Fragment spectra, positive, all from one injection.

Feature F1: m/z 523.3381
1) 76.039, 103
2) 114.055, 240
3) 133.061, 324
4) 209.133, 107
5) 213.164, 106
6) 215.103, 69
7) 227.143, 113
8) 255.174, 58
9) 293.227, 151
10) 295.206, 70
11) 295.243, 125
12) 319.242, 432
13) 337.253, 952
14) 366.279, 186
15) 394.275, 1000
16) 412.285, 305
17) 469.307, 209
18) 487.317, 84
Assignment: [M+H]+ of C28H46N2O7; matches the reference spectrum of CC(CCC(=O)NCC(=O)NCC(=O)O)C1CCC2C3C(O)CC4CC(O)CCC4(C)C3CC(O)C12C. Alternative with the same formula: CC(CCC(=O)NCC(=O)O)C1CCC2C3C(O)CC4CC(O)CCC4(C)C3CC(NCC(=O)O)C12C. tR 429 s.

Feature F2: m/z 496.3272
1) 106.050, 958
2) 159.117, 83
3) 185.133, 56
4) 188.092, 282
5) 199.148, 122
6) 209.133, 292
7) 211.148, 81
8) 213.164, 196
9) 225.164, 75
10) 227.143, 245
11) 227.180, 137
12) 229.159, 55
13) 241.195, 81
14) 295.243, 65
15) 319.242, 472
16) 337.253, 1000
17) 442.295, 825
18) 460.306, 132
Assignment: Level 2: Ser-CA | C27H45NO7 | [M+H]+ | CC(CCC(=O)NC(CO)C(=O)O)C1CCC2C3C(O)CC4CC(O)CCC4(C)C3CC(O)C12C No standard was run, so an isomer is possible. Belongs to Lipids and lipid-like molecules > Steroids and steroid derivatives. tR 427 s.

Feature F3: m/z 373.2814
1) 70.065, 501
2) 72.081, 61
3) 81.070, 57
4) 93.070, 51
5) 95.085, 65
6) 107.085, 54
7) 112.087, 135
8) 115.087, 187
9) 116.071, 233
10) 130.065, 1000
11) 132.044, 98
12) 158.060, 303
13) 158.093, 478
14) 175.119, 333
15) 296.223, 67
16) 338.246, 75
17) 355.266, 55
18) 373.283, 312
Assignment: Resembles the [M+H]+ spectrum of 3-hydroxytetradecanoyl arginine (CCCCCCCCCCCC(O)CC(=O)NC(CCCNC(=N)N)C(=O)O, m/z 401.3122); the precursor differs by -C2H4. Ion C18H37N4O4+, neutral C18H36N4O4. The scaffold is a hypothesis. tR 429 s.

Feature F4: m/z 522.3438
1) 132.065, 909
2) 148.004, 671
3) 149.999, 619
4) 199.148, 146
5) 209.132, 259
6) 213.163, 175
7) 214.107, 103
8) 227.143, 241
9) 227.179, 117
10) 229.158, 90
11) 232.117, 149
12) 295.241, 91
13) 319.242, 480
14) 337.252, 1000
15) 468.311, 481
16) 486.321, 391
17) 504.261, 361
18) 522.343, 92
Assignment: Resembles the [M+H]+ spectrum of Ala-CA (CC(NC(=O)CCC(C)C1CCC2C3C(O)CC4CC(O)CCC4(C)C3CC(O)C12C)C(=O)O, m/z 480.3320); the precursor differs by +C2H2O. Likely C29H47NO7, observed as [M+H]+. Treat the relationship as a lead only. tR 432 s.

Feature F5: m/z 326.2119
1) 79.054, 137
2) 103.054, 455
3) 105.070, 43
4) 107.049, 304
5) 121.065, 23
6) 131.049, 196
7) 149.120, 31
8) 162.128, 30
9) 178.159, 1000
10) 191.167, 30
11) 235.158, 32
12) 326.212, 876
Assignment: Ion formula C21H28NO2+; adduct and structure open. tR 428 s.

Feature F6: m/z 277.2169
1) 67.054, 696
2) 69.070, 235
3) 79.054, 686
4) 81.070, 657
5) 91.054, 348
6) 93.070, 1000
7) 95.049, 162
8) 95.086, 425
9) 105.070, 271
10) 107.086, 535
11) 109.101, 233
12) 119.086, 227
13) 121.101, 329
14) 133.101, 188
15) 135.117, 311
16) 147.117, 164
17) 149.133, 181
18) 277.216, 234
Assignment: Ion formula C18H29O2+; adduct and structure open. tR 430 s.

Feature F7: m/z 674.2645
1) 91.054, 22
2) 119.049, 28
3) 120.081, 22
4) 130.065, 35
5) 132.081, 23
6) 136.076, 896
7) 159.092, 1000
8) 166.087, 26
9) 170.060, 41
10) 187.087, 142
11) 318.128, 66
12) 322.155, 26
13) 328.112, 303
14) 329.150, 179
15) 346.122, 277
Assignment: Ion formula C35H40N5O7S+; adduct and structure open. Likely class: Polypeptides. tR 426 s.

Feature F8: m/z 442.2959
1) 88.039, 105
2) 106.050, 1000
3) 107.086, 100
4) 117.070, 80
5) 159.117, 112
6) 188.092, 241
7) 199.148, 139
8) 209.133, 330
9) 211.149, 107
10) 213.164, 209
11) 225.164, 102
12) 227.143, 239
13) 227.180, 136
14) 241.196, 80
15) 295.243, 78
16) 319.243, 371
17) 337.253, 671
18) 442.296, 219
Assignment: Level 3: related to the [M+H-2H2O]+ ion of Ser-DCA, CC(CCC(=O)NC(CO)C(=O)O)C1CCC2C3CCC4CC(O)CCC4(C)C3CC(O)C12C, with -H2 (-2.0157 Da). Ion formula C27H40NO4+. Co-elutes with F2, which gives this ion as a fragment: possibly formed in the source. tR 427 s.

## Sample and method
Organism: Burkholderia
MS platform: Orbitrap ID-X
Sample metadata: extract: butanol; method: Orbitrap ID-X LC-MS/MS; medium: 2S4G
Dataset: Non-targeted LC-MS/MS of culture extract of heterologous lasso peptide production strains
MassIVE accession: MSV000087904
